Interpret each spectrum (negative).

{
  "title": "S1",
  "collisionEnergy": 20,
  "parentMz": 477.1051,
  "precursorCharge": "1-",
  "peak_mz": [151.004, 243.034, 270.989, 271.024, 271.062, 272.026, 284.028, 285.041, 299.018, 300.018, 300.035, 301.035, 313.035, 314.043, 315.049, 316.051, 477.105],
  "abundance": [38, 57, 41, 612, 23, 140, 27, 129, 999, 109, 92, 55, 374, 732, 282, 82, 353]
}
[M-H]- of C22H22O12: Isorhamnetin-3-O-glucoside, COc1cc(-c2oc3cc(O)cc(O)c3c(=O)c2OC2OC(CO)C(O)C(O)C2O)ccc1O, or an isomer much like it. Class: Flavonoids. Confidence 0.97. tR 0.2 min.
Structure candidates for C22H22O12 [M-H]-, most likely first: Isorhamnetin-3-O-glucoside, COc1cc(-c2oc3cc(O)cc(O)c3c(=O)c2OC2OC(CO)C(O)C(O)C2O)ccc1O 0.44; isorhamnetin 4'-O-glucopyranoside, COc1cc(-c2oc3cc(O)cc(O)c3c(=O)c2O)ccc1OC1OC(CO)C(O)C(O)C1O 0.04; something else 0.52
Fragment ions: 285.041 C15H9O6-; 301.035 C15H9O7-; 313.035 C16H9O7-; 314.043 C16H10O7-•; 477.105 C22H21O12- (precursor)

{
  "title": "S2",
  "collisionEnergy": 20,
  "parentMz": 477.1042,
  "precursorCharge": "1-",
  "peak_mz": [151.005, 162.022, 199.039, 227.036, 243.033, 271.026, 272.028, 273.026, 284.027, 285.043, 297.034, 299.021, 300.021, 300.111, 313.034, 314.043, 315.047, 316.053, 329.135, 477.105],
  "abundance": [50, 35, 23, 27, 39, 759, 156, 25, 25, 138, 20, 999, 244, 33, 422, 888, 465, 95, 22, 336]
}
[M-H]- of C22H22O12: Isorhamnetin-3-O-glucoside, COc1cc(-c2oc3cc(O)cc(O)c3c(=O)c2OC2OC(CO)C(O)C(O)C2O)ccc1O, or an isomer much like it. Confidence 0.98. tR 0.3 min.
Structure candidates for C22H22O12 [M-H]-, most likely first: Isorhamnetin-3-O-glucoside, COc1cc(-c2oc3cc(O)cc(O)c3c(=O)c2OC2OC(CO)C(O)C(O)C2O)ccc1O 0.44; isorhamnetin 4'-O-glucopyranoside, COc1cc(-c2oc3cc(O)cc(O)c3c(=O)c2O)ccc1OC1OC(CO)C(O)C(O)C1O 0.04; something else 0.52
Fragment ions: 313.034 C16H9O7-; 314.043 C16H10O7-•; 477.105 C22H21O12- (precursor)

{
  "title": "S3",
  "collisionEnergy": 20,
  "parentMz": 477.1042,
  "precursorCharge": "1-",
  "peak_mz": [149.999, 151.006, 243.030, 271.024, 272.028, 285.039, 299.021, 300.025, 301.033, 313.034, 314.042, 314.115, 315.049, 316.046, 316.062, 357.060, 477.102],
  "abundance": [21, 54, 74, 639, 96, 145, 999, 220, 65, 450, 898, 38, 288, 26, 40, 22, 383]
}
[M-H]- of C22H22O12: Isorhamnetin-3-O-glucoside, COc1cc(-c2oc3cc(O)cc(O)c3c(=O)c2OC2OC(CO)C(O)C(O)C2O)ccc1O, or an isomer much like it. Class: Flavonoids. Confidence 0.98. tR 0.3 min.
Structure candidates for C22H22O12 [M-H]-, most likely first: Isorhamnetin-3-O-glucoside, COc1cc(-c2oc3cc(O)cc(O)c3c(=O)c2OC2OC(CO)C(O)C(O)C2O)ccc1O 0.44; isorhamnetin 4'-O-glucopyranoside, COc1cc(-c2oc3cc(O)cc(O)c3c(=O)c2O)ccc1OC1OC(CO)C(O)C(O)C1O 0.04; something else 0.52
Fragment ions: 243.030 C13H7O5-; 285.039 C15H9O6-; 313.034 C16H9O7-; 314.042 C16H10O7-•; 477.102 C22H21O12- (precursor)

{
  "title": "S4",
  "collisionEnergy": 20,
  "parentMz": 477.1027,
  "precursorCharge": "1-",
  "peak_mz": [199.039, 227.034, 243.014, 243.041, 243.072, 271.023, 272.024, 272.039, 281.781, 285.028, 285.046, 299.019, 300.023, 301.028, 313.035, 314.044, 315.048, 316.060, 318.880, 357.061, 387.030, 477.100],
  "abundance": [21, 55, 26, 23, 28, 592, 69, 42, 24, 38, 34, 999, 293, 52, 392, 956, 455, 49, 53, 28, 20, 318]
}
[M-H]- of C22H22O12: Rhamnetin 3-galactoside, COc1cc(O)c2c(=O)c(OC3OC(CO)C(O)C(O)C3O)c(-c3ccc(O)c(O)c3)oc2c1, or an isomer much like it. Class: Flavonoids. Confidence 0.96. tR 0.3 min.
Structure candidates for C22H22O12 [M-H]-, most likely first: Rhamnetin 3-galactoside, COc1cc(O)c2c(=O)c(OC3OC(CO)C(O)C(O)C3O)c(-c3ccc(O)c(O)c3)oc2c1 0.46; Azaleatin 3-O-glucoside, COc1cc(O)cc2oc(-c3ccc(O)c(O)c3)c(OC3OC(CO)C(O)C(O)C3O)c(=O)c12 0.03; something else 0.51
Fragment ions: 313.035 C16H9O7-; 314.044 C16H10O7-•; 477.100 C22H21O12- (precursor)

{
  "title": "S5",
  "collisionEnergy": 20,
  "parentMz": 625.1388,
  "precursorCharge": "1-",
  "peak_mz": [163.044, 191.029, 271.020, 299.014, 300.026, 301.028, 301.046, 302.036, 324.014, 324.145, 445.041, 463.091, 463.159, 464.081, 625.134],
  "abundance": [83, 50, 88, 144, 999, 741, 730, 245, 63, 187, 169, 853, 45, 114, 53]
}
C27H29O17-; most likely C27H30O17 as [M-H]-. No structure assigned. Class: Flavonoids. Confidence 0.99. tR 0.3 min.
Structure candidates for C27H30O17 [M-H]-, most likely first: q-Gal-glu, O=c1c(OC2OC(CO)C(O)C(O)C2O)c(-c2ccc(O)c(O)c2)oc2cc(OC3OC(CO)C(O)C(O)C3O)cc(O)c12 0.06; Quercetin-3,4'-O-di-beta-glucoside, O=c1c(OC2OC(CO)C(O)C(O)C2O)c(-c2ccc(OC3OC(CO)C(O)C(O)C3O)c(O)c2)oc2cc(O)cc(O)c12 0.05; Vicinin 2, O=c1cc(-c2ccc(O)cc2)oc2c(OC3OC(CO)C(O)C(O)C3O)c(O)c(OC3OC(CO)C(O)C(O)C3O)c(O)c12 0.04; Linocinamarin, O=c1c(OC2OC(CO)C(O)C(O)C2O)c(-c2ccc(O)cc2)oc2c(OC3OC(CO)C(O)C(O)C3O)c(O)cc(O)c12 0.03; something else 0.82
Fragment ions: 300.026 C15H8O7-•; 445.041 C20H13O12-; 463.159 C23H27O10-; 464.081 C17H20O15-•; 625.134 C27H29O17- (precursor)

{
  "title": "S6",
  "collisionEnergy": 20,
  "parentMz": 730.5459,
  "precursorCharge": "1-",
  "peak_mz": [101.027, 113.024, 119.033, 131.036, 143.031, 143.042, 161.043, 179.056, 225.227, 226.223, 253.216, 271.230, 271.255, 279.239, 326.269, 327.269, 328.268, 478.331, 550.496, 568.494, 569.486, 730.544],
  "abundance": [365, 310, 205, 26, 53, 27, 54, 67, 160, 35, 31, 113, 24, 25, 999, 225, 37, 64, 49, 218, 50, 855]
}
C40H76NO10-; most likely C40H77NO10 as [M-H]-. No structure assigned. Confidence 0.97. tR 3.7 min.
Fragment ions: 113.024 C5H5O3-; 179.056 C6H11O6-; 271.230 C19H29N-•; 326.269 C19H36NO3-; 568.494 C34H66NO5-; 730.544 C40H76NO10- (precursor)

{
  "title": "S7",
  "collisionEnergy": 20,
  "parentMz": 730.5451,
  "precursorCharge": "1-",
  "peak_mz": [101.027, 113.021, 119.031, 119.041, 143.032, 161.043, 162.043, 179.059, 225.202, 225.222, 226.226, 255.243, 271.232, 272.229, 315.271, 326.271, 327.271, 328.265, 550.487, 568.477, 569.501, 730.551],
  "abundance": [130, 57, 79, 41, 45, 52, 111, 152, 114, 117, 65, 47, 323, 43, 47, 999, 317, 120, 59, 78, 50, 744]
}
C40H76NO10-; most likely C40H77NO10 as [M-H]-. No structure assigned. Confidence 0.93. tR 3.7 min.
Fragment ions: 179.059 C9H9NO3-•; 225.222 C15H29O-; 271.232 C19H29N-•; 315.271 C22H35O-; 326.271 C19H36NO3-; 328.265 C22H34NO-; 730.551 C40H76NO10- (precursor)

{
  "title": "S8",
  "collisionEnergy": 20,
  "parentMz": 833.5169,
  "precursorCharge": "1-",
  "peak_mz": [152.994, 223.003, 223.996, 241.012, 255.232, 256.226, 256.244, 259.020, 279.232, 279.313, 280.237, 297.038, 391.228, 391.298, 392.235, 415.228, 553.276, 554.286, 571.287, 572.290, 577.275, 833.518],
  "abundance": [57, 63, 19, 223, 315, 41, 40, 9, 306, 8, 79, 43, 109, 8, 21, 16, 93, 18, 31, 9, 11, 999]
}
PI 16:0_18:2, C43H79O13P, [M-H]-; phosphatidylinositol by its class-specific fragments. Chain lengths come from the fragments; sn-positions and double-bond positions are open. tR 3.7 min.
Fragment ions: 241.012 C6H10O8P-; 255.232 C16H31O2-; 279.232 C18H31O2-; 297.038 C9H14O9P-; 391.228 C26H31O3-; 415.228 C28H31O3-; 553.276 C25H46O11P-; 571.287 C25H48O12P-; 833.518 C43H78O13P- (precursor)

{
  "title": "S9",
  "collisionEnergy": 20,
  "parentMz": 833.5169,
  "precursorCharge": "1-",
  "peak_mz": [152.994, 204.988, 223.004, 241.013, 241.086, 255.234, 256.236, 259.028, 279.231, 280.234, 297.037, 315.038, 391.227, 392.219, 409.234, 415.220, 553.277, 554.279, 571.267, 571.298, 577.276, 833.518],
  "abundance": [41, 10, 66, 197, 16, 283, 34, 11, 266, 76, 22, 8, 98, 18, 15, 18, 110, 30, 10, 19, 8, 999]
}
Level 3: PI 16:0_18:2 | C43H79O13P | [M-H]-. Double-bond positions are not determined. tR 3.7 min.
Fragment ions: 255.234 C16H31O2-; 279.231 C18H31O2-; 297.037 C9H14O9P-; 409.234 C19H38O7P-; 553.277 C25H46O11P-; 833.518 C43H78O13P- (precursor)

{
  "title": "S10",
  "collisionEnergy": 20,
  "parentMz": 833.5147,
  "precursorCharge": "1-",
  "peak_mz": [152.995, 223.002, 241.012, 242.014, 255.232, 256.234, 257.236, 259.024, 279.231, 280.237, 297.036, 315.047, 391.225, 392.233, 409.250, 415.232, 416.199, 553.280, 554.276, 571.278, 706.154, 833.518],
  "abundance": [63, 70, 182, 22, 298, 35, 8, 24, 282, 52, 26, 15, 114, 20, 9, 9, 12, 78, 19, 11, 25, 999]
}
Level 3: PI 16:0_18:2 | C43H79O13P | [M-H]-. tR 3.7 min.
Fragment ions: 152.995 C3H6O5P-; 241.012 C6H10O8P-; 255.232 C16H31O2-; 315.047 C9H16O10P-; 391.225 C19H36O6P-; 553.280 C25H46O11P-; 833.518 C43H78O13P- (precursor)

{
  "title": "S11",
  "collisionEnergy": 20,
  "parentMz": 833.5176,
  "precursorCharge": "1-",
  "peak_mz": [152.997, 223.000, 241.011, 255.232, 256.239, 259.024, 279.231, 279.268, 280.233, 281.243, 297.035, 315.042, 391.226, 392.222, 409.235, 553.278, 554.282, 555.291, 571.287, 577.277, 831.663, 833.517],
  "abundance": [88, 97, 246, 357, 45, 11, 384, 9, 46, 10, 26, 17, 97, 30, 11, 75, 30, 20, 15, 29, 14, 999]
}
phosphatidylinositol; PI 16:0_18:2; C43H79O13P; [M-H]-. Chain lengths come from the fragments; sn-positions and double-bond positions are open. tR 3.7 min.
Fragment ions: 223.000 C6H8O7P-; 241.011 C6H10O8P-; 255.232 C16H31O2-; 315.042 C16H12O5P-; 553.278 C25H46O11P-; 555.291 C25H48O11P-; 577.277 C27H46O11P-; 833.517 C43H78O13P- (precursor)

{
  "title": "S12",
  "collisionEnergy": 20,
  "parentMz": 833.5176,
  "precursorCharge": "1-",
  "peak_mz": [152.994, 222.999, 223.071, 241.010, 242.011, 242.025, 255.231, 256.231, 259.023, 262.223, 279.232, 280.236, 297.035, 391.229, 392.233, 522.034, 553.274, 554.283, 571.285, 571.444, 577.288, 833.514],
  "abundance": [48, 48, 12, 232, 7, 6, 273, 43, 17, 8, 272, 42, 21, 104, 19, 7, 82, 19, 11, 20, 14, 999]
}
Lipid: PI 16:0_18:2 (C43H79O13P, [M-H]-). Double-bond positions are not determined. tR 3.7 min.
Fragment ions: 259.023 C6H12O9P-; 279.232 C18H31O2-; 391.229 C26H31O3-; 833.514 C43H78O13P- (precursor)

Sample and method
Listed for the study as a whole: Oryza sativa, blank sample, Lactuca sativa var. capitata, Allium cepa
Instrument: Waters Xevo G2 Q-Tof
Sample metadata: organism: Allium cepa; tissue: bulb
Title: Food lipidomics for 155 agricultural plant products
